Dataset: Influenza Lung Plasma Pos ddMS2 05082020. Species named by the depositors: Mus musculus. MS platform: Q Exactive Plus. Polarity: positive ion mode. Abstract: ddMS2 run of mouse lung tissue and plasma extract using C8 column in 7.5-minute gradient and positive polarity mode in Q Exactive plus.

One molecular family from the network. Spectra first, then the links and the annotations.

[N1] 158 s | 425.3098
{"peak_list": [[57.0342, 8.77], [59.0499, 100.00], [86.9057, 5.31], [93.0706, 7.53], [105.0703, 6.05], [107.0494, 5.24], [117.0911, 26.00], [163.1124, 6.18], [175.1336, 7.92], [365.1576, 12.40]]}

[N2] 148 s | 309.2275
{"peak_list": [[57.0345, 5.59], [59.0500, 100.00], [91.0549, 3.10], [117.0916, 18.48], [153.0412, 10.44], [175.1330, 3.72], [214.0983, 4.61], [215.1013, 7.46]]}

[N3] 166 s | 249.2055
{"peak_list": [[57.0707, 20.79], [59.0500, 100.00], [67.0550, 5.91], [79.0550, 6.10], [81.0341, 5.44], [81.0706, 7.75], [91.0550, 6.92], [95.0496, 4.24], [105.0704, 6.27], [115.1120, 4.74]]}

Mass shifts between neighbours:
N1 = N2 +C6H12O2 (116.0824)
N2 = N3 +C2H4O2 (60.0220)

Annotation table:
N1: Best structure, with high confidence: PPG (7), CC(O)COC(C)COC(C)COC(C)COC(C)COC(C)COC(C)CO (C21H44O8, [M+H]+). Class: Organooxygen compounds.
N2: C15H33O6+; most likely C15H32O6 as [M+H]+. No structure assigned. Class: Organooxygen compounds.
N3: Assigned ions: 81.0706 C6H9+, 59.0500 C3H7O+, 57.0707 C4H9+. C13H29O4+; most likely C13H28O4 as [M+H]+. No structure assigned. Class: Organooxygen compounds. Estimated probability 0.98.
